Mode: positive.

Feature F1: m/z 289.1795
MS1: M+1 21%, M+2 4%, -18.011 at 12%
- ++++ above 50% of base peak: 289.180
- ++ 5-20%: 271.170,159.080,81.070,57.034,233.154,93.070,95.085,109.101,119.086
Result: Composition C18H25O3+; not identified further. Elutes at 236 s. Collision energy 30.
Annotated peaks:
  m/z 289.180 precursor
  m/z 271.170 C18H23O2+
  m/z 233.154 C15H21O2+
  m/z 159.080 C11H11O+
  m/z 119.086 C9H11+
  m/z 109.101 C8H13+
  m/z 95.085 C7H11+
  m/z 93.070 C7H9+
  m/z 81.070 C6H9+
  m/z 57.034 C3H5O+

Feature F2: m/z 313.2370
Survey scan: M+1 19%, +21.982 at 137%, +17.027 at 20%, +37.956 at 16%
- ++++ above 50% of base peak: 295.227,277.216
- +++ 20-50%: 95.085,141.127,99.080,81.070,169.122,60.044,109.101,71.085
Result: Composition C18H33O4+; not identified further. Elutes at 237 s. Collision energy 30.
Annotated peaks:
  m/z 295.227 C18H31O3+
  m/z 277.216 C18H29O2+
  m/z 169.122 C10H17O2+
  m/z 141.127 C9H17O+
  m/z 109.101 C8H13+
  m/z 99.080 C6H11O+
  m/z 95.085 C7H11+
  m/z 81.070 C6H9+
  m/z 71.085 C5H11+

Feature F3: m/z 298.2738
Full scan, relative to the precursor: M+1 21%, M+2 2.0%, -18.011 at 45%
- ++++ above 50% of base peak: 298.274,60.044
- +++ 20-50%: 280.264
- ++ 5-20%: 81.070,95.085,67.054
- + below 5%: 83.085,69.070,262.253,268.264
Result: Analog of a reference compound (CCCCCCCCCCCCCCCC(=O)NCC(C)O); mass difference -16.0313, -CH4. Formula C18H35NO2, [M+H]+. Treat the relationship as a lead only. Elutes at 238 s. Collision energy 30.
Annotated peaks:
  m/z 298.274 precursor
  m/z 280.264 C18H34NO+
  m/z 95.085 C7H11+
  m/z 83.085 C6H11+
  m/z 81.070 C6H9+
  m/z 69.070 C5H9+
  m/z 67.054 C5H7+
  m/z 60.044 C2H6NO+

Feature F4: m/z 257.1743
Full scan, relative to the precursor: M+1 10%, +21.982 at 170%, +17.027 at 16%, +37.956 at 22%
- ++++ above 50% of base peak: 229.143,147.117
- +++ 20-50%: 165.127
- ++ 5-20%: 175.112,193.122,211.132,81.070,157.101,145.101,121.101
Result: Ion C14H25O4+, likely [M+H]+ of C14H24O4; structure open. Class: Fatty Acyls. Elutes at 238 s. Collision energy 30.
Annotated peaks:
  m/z 229.143 C12H21O4+
  m/z 211.132 C12H19O3+
  m/z 193.122 C12H17O2+
  m/z 175.112 C12H15O+
  m/z 165.127 C11H17O+
  m/z 157.101 C12H13+
  m/z 147.117 C11H15+
  m/z 145.101 C11H13+
  m/z 121.101 C9H13+
  m/z 81.070 C6H9+

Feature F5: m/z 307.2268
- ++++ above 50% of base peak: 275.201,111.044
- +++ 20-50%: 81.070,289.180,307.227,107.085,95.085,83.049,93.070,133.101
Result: Composition C19H31O3+; not identified further. Elutes at 239 s. Collision energy 30.
Possible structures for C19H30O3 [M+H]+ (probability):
  CCC=CCC1C(=O)C=CC1CCCCCCCC(=O)OC, p=10%
  not listed, p=90%
Annotated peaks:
  m/z 307.227 precursor
  m/z 275.201 C18H27O2+
  m/z 133.101 C10H13+
  m/z 111.044 C6H7O2+
  m/z 107.085 C8H11+
  m/z 95.085 C7H11+
  m/z 93.070 C7H9+
  m/z 83.049 C5H7O+
  m/z 81.070 C6H9+

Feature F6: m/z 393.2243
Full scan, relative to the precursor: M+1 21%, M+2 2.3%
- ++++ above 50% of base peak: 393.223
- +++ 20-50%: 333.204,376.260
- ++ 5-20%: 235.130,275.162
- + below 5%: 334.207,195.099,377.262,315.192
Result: Ion C20H34NaO6+, likely [M+Na]+ of C20H34O6; structure open. Elutes at 240 s. Collision energy 30.
Annotated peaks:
  m/z 393.223 precursor
  m/z 333.204 C18H30NaO4+
  m/z 275.162 C15H24NaO3+
  m/z 235.130 C12H20NaO3+
  m/z 195.099 C9H16NaO3+

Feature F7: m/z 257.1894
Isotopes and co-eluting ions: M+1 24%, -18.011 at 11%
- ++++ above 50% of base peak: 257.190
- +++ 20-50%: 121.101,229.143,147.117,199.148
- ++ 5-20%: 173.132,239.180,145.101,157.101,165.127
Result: Composition C18H25O+; not identified further. Elutes at 240 s. Collision energy 30.
Annotated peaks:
  m/z 257.190 precursor
  m/z 239.180 C18H23+
  m/z 199.148 C15H19+
  m/z 173.132 C13H17+
  m/z 165.127 C11H17O+
  m/z 157.101 C12H13+
  m/z 147.117 C11H15+
  m/z 145.101 C11H13+
  m/z 121.101 C9H13+

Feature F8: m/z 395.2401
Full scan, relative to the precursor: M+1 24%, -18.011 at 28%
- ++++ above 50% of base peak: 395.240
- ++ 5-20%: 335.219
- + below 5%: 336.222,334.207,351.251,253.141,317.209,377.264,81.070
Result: Ion C20H36NaO6+, likely [M+Na]+ of C20H36O6; structure open. Class: Fatty Acyls. Elutes at 240 s. Collision energy 30.
Annotated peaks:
  m/z 395.240 precursor
  m/z 351.251 C19H36NaO4+
  m/z 335.219 C18H32NaO4+
  m/z 317.209 C18H30NaO3+
  m/z 253.141 C12H22NaO4+

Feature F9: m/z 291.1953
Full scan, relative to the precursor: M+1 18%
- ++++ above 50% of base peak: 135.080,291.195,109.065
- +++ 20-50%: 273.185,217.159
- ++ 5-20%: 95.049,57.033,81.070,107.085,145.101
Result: Composition C18H27O3+; not identified further. Elutes at 241 s. Collision energy 30.
Annotated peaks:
  m/z 291.195 precursor
  m/z 273.185 C18H25O2+
  m/z 217.159 C15H21O+
  m/z 145.101 C11H13+
  m/z 135.080 C9H11O+
  m/z 109.065 C7H9O+
  m/z 107.085 C8H11+
  m/z 95.049 C6H7O+
  m/z 81.070 C6H9+
  m/z 57.033 C3H5O+

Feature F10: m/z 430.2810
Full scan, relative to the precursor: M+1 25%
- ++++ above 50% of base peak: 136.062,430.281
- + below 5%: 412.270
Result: Tentative composition C23H36N5O3+. This ion alone may not settle the call. Elutes at 241 s. Collision energy 30.
Annotated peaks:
  m/z 430.281 precursor
  m/z 412.270 C23H34N5O2+
  m/z 136.062 C5H6N5+

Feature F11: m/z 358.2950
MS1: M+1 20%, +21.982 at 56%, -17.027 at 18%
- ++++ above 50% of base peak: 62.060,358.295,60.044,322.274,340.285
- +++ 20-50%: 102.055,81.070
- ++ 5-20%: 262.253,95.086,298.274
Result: Composition C20H40NO4+; not identified further. Elutes at 242 s. Collision energy 30.
Annotated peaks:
  m/z 358.295 precursor
  m/z 340.285 C20H38NO3+
  m/z 322.274 C20H36NO2+
  m/z 298.274 C18H36NO2+
  m/z 262.253 C18H32N+
  m/z 102.055 C4H8NO2+
  m/z 95.086 C7H11+
  m/z 81.070 C6H9+
  m/z 62.060 C2H8NO+
  m/z 60.044 C2H6NO+

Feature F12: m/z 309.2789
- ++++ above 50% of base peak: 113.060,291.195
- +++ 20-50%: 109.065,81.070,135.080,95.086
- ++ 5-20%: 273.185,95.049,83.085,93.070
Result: Composition C20H37O2+; not identified further. Elutes at 243 s. Collision energy 30.
Annotated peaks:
  m/z 135.080 C9H11O+
  m/z 113.060 C6H9O2+
  m/z 109.065 C7H9O+
  m/z 95.086 C7H11+
  m/z 95.049 C6H7O+
  m/z 93.070 C7H9+
  m/z 83.085 C6H11+
  m/z 81.070 C6H9+

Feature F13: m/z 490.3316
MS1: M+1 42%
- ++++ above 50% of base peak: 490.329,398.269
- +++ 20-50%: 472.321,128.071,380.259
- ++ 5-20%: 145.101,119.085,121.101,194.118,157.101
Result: Precursor ion composition C32H44NO3+; no structure assigned. Elutes at 244 s. Collision energy 30.
Annotated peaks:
  m/z 490.329 precursor
  m/z 472.321 C32H42NO2+
  m/z 398.269 C25H36NO3+
  m/z 380.259 C25H34NO2+
  m/z 194.118 C11H16NO2+
  m/z 157.101 C12H13+
  m/z 145.101 C11H13+
  m/z 128.071 C6H10NO2+
  m/z 121.101 C9H13+
  m/z 119.085 C9H11+

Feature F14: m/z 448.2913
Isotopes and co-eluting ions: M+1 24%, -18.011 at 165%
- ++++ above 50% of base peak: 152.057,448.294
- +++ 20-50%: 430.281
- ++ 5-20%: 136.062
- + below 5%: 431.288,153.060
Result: Ion C23H38N5O4+, likely [M+H]+ of C23H37N5O4; structure open. Elutes at 245 s. Collision energy 30.
Possible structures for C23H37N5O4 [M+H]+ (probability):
  O=C(O)CCCCCCCCCCCCCCCCC(=O)Nc1nc2[nH]cnc2c(=O)[nH]1 (in silico), p=18%
  not listed, p=82%
Annotated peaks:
  m/z 448.294 precursor
  m/z 430.281 C23H36N5O3+
  m/z 152.057 C5H6N5O+
  m/z 136.062 C5H6N5+

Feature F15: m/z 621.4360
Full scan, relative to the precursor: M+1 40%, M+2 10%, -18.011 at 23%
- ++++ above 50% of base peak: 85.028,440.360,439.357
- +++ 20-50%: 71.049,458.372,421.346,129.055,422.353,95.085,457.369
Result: Ion C36H61O8+, likely [M+H]+ of C36H60O8; structure open. Elutes at 246 s. Collision energy 30.
Annotated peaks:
  m/z 439.357 C30H47O2+
  m/z 422.353 C30H46O+•
  m/z 129.055 C6H9O3+
  m/z 95.085 C7H11+
  m/z 85.028 C4H5O2+
  m/z 71.049 C4H7O+

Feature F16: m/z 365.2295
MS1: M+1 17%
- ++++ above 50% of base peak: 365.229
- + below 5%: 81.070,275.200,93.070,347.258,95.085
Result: Composition C19H34NaO5+; not identified further. This ion alone may not settle the call. Elutes at 247 s. Collision energy 30.
Annotated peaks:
  m/z 365.229 precursor
  m/z 275.200 C18H27O2+
  m/z 95.085 C7H11+
  m/z 93.070 C7H9+
  m/z 81.070 C6H9+

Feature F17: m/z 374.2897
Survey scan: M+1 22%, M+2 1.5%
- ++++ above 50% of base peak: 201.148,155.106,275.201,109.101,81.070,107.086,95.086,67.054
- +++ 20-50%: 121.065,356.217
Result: Ion C20H40NO5+, likely [M+NH4]+ of C20H36O5; structure open. Elutes at 248 s. Collision energy 30.
Annotated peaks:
  m/z 275.201 C18H27O2+
  m/z 201.148 C11H21O3+
  m/z 155.106 C9H15O2+
  m/z 121.065 C8H9O+
  m/z 109.101 C8H13+
  m/z 107.086 C8H11+
  m/z 95.086 C7H11+
  m/z 81.070 C6H9+
  m/z 67.054 C5H7+

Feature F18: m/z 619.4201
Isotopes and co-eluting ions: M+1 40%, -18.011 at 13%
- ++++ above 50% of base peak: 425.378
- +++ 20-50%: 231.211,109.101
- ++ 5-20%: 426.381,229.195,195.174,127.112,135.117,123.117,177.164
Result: Composition C36H59O8+; not identified further. Elutes at 248 s. Collision energy 30.
Annotated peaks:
  m/z 425.378 C30H49O+
  m/z 231.211 C17H27+
  m/z 229.195 C17H25+
  m/z 195.174 C13H23O+
  m/z 177.164 C13H21+
  m/z 135.117 C10H15+
  m/z 127.112 C8H15O+
  m/z 123.117 C9H15+
  m/z 109.101 C8H13+

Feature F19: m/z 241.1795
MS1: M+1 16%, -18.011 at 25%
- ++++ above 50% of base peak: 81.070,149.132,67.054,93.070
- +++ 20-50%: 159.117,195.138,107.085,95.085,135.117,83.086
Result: Composition C14H25O3+; not identified further. Elutes at 248 s. Collision energy 30.
Annotated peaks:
  m/z 195.138 C12H19O2+
  m/z 159.117 C12H15+
  m/z 149.132 C11H17+
  m/z 135.117 C10H15+
  m/z 107.085 C8H11+
  m/z 95.085 C7H11+
  m/z 93.070 C7H9+
  m/z 83.086 C6H11+
  m/z 81.070 C6H9+
  m/z 67.054 C5H7+

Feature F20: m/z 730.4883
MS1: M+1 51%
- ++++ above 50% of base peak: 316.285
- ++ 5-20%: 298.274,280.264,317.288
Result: No annotation. Elutes at 249 s. Collision energy 30.

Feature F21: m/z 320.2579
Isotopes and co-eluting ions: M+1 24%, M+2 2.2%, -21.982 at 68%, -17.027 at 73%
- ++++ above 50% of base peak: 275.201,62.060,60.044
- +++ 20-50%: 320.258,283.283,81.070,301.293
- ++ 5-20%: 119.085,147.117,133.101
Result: N-acylethanolamine; NAE 18:4; C20H33NO2; [M+H]+. Elutes at 249 s. Collision energy 30.
Annotated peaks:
  m/z 320.258 precursor
  m/z 275.201 C18H27O2+
  m/z 147.117 C11H15+
  m/z 133.101 C10H13+
  m/z 119.085 C9H11+
  m/z 81.070 C6H9+
  m/z 62.060 C2H8NO+
  m/z 60.044 C2H6NO+

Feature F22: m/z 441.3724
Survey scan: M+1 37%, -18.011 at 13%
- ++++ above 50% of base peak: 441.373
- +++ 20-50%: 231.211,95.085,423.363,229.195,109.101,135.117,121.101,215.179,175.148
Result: Composition C30H49O2+; not identified further. Elutes at 249 s. Collision energy 30.
Annotated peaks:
  m/z 441.373 precursor
  m/z 423.363 C30H47O+
  m/z 231.211 C17H27+
  m/z 229.195 C17H25+
  m/z 215.179 C16H23+
  m/z 175.148 C13H19+
  m/z 135.117 C10H15+
  m/z 121.101 C9H13+
  m/z 109.101 C8H13+
  m/z 95.085 C7H11+

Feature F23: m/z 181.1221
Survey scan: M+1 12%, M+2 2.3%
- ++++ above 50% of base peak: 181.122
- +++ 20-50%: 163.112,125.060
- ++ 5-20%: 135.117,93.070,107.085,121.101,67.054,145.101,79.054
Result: Composition C11H17O2+; not identified further. Elutes at 253 s. Collision energy 30.
Annotated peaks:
  m/z 181.122 precursor
  m/z 163.112 C11H15O+
  m/z 145.101 C11H13+
  m/z 135.117 C10H15+
  m/z 125.060 C7H9O2+
  m/z 121.101 C9H13+
  m/z 107.085 C8H11+
  m/z 93.070 C7H9+
  m/z 79.054 C6H7+
  m/z 67.054 C5H7+

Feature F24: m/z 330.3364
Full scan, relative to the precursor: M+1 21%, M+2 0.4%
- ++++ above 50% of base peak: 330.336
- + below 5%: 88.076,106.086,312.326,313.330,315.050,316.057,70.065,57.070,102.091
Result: Composition C20H44NO2+; not identified further. Elutes at 253 s. Collision energy 30.
Annotated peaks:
  m/z 330.336 precursor
  m/z 312.326 C20H42NO+
  m/z 57.070 C4H9+

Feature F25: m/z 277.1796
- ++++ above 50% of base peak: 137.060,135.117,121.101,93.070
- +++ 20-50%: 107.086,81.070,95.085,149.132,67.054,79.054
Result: Composition C17H25O3+; not identified further. Elutes at 254 s. Collision energy 30.
Possible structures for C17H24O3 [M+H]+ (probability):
  shogaol, CCCCCC=CC(=O)CCc1ccc(O)c(OC)c1, p=15%
  not listed, p=85%
Annotated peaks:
  m/z 149.132 C11H17+
  m/z 137.060 C8H9O2+
  m/z 135.117 C10H15+
  m/z 121.101 C9H13+
  m/z 107.086 C8H11+
  m/z 95.085 C7H11+
  m/z 93.070 C7H9+
  m/z 81.070 C6H9+
  m/z 79.054 C6H7+
  m/z 67.054 C5H7+

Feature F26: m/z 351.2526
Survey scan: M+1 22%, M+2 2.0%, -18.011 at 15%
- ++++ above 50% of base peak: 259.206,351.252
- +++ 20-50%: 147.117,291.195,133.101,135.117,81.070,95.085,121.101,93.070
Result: Composition C21H35O4+; not identified further. Elutes at 255 s. Collision energy 30.
Annotated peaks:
  m/z 351.252 precursor
  m/z 291.195 C18H27O3+
  m/z 259.206 C18H27O+
  m/z 147.117 C11H15+
  m/z 135.117 C10H15+
  m/z 133.101 C10H13+
  m/z 121.101 C9H13+
  m/z 95.085 C7H11+
  m/z 93.070 C7H9+
  m/z 81.070 C6H9+

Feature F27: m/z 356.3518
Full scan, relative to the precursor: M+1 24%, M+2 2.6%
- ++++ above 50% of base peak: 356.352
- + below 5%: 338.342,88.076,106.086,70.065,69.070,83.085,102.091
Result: Composition C22H46NO2+; not identified further. Elutes at 256 s. Collision energy 30.
Annotated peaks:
  m/z 356.352 precursor
  m/z 338.342 C22H44NO+
  m/z 106.086 C4H12NO2+
  m/z 102.091 C5H12NO+
  m/z 88.076 C4H10NO+
  m/z 83.085 C6H11+
  m/z 70.065 C4H8N+
  m/z 69.070 C5H9+

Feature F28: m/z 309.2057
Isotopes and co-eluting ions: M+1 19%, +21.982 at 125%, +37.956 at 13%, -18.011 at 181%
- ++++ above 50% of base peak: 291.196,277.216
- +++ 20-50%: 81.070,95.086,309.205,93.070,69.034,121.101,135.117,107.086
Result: Composition C18H29O4+; not identified further. Elutes at 257 s. Collision energy 30.
Annotated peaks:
  m/z 309.205 precursor
  m/z 291.196 C18H27O3+
  m/z 135.117 C10H15+
  m/z 121.101 C9H13+
  m/z 107.086 C8H11+
  m/z 95.086 C7H11+
  m/z 93.070 C7H9+
  m/z 81.070 C6H9+
  m/z 69.034 C4H5O+

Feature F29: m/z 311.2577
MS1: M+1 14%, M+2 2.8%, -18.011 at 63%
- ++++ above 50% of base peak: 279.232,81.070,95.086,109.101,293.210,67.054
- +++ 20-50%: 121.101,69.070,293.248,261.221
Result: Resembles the [M+H-H2O]+ spectrum of FA 18:1;O2 (m/z 297.2424); the precursor differs by +CH2. That gives C19H35O3+. The link is tentative. Elutes at 259 s. Collision energy 30.
Annotated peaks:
  m/z 279.232 C18H31O2+
  m/z 261.221 C18H29O+
  m/z 121.101 C9H13+
  m/z 109.101 C8H13+
  m/z 95.086 C7H11+
  m/z 81.070 C6H9+
  m/z 69.070 C5H9+
  m/z 67.054 C5H7+

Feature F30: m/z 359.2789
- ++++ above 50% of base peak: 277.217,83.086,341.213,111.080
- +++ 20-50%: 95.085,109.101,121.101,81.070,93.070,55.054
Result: Ion C20H39O5+, likely [M+H]+ of C20H38O5; structure open. Elutes at 260 s. Collision energy 30.
Annotated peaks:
  m/z 277.217 C18H29O2+
  m/z 121.101 C9H13+
  m/z 111.080 C7H11O+
  m/z 109.101 C8H13+
  m/z 95.085 C7H11+
  m/z 93.070 C7H9+
  m/z 83.086 C6H11+
  m/z 81.070 C6H9+
  m/z 55.054 C4H7+

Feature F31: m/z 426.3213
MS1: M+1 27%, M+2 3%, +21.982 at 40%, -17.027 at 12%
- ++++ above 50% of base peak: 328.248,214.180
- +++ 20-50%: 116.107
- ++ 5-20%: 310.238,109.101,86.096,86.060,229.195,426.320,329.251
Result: Tentative composition C24H44NO5+. Elutes at 261 s. Collision energy 30.
Annotated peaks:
  m/z 426.320 precursor
  m/z 328.248 C18H34NO4+
  m/z 310.238 C18H32NO3+
  m/z 229.195 C17H25+
  m/z 214.180 C12H24NO2+
  m/z 116.107 C6H14NO+
  m/z 109.101 C8H13+
  m/z 86.096 C5H12N+
  m/z 86.060 C4H8NO+

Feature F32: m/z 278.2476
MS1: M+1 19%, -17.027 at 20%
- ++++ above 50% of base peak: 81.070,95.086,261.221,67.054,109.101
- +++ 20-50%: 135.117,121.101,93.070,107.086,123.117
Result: Composition C18H32NO+; not identified further. Elutes at 261 s. Collision energy 30.
Annotated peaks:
  m/z 261.221 C18H29O+
  m/z 135.117 C10H15+
  m/z 123.117 C9H15+
  m/z 121.101 C9H13+
  m/z 109.101 C8H13+
  m/z 107.086 C8H11+
  m/z 95.086 C7H11+
  m/z 93.070 C7H9+
  m/z 81.070 C6H9+
  m/z 67.054 C5H7+

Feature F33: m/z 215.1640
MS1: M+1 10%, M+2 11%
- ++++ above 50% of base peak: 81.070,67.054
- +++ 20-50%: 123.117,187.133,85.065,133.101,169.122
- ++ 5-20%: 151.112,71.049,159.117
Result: Composition C12H23O3+; not identified further. Class: Fatty Acyls. Elutes at 262 s. Collision energy 30.
Annotated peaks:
  m/z 187.133 C10H19O3+
  m/z 169.122 C10H17O2+
  m/z 151.112 C10H15O+
  m/z 133.101 C10H13+
  m/z 123.117 C9H15+
  m/z 85.065 C5H9O+
  m/z 81.070 C6H9+
  m/z 71.049 C4H7O+
  m/z 67.054 C5H7+

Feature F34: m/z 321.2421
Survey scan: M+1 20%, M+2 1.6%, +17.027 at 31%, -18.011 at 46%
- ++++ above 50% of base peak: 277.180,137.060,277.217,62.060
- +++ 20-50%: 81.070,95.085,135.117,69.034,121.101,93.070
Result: Composition C20H33O3+; not identified further. Elutes at 263 s. Collision energy 30.
Annotated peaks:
  m/z 277.217 C18H29O2+
  m/z 277.180 C17H25O3+
  m/z 137.060 C8H9O2+
  m/z 135.117 C10H15+
  m/z 121.101 C9H13+
  m/z 95.085 C7H11+
  m/z 93.070 C7H9+
  m/z 81.070 C6H9+
  m/z 69.034 C4H5O+

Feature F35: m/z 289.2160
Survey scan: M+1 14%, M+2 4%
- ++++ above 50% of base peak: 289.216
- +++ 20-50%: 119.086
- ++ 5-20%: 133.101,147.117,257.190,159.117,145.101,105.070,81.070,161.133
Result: Composition C19H29O2+; not identified further. Elutes at 265 s. Collision energy 30.
Annotated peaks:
  m/z 289.216 precursor
  m/z 257.190 C18H25O+
  m/z 161.133 C12H17+
  m/z 159.117 C12H15+
  m/z 147.117 C11H15+
  m/z 145.101 C11H13+
  m/z 133.101 C10H13+
  m/z 119.086 C9H11+
  m/z 105.070 C8H9+
  m/z 81.070 C6H9+

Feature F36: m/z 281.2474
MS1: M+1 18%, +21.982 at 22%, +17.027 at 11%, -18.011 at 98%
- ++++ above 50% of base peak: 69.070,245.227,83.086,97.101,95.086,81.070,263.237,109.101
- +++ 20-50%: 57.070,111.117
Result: Composition C18H33O2+; not identified further. Class: Fatty Acyls. Elutes at 265 s. Collision energy 30.
Annotated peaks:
  m/z 263.237 C18H31O+
  m/z 245.227 C18H29+
  m/z 111.117 C8H15+
  m/z 109.101 C8H13+
  m/z 97.101 C7H13+
  m/z 95.086 C7H11+
  m/z 83.086 C6H11+
  m/z 81.070 C6H9+
  m/z 69.070 C5H9+
  m/z 57.070 C4H9+

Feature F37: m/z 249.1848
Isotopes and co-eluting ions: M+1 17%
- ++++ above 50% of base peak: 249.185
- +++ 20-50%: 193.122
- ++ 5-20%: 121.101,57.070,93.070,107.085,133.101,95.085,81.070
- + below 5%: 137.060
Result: Composition C16H25O2+; not identified further. Elutes at 266 s. Collision energy 30.
Annotated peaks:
  m/z 249.185 precursor
  m/z 193.122 C12H17O2+
  m/z 137.060 C8H9O2+
  m/z 133.101 C10H13+
  m/z 121.101 C9H13+
  m/z 107.085 C8H11+
  m/z 95.085 C7H11+
  m/z 93.070 C7H9+
  m/z 81.070 C6H9+
  m/z 57.070 C4H9+

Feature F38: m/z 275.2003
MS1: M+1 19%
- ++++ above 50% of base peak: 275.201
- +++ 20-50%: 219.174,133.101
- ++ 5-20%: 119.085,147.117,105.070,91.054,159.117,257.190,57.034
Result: Composition C18H27O2+; not identified further. Class: Fatty Acyls. Elutes at 267 s. Collision energy 30.
Annotated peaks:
  m/z 275.201 precursor
  m/z 257.190 C18H25O+
  m/z 219.174 C15H23O+
  m/z 159.117 C12H15+
  m/z 147.117 C11H15+
  m/z 133.101 C10H13+
  m/z 119.085 C9H11+
  m/z 105.070 C8H9+
  m/z 91.054 C7H7+
  m/z 57.034 C3H5O+

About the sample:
Species: Medicago sativa (alfalfa silage)
Acquired on: Thermo Orbitrap Exploris 120
Run details: material: alfalfa silage; method: positive mode; treatment: Lactiplantibacillus plantarum BX62 inoculation; factor: BX62 inoculation; chromatography: Reversed phase; Phenomenex Kinetex HILIC (50 x 2.1 mm, 2.6 μm)
Project: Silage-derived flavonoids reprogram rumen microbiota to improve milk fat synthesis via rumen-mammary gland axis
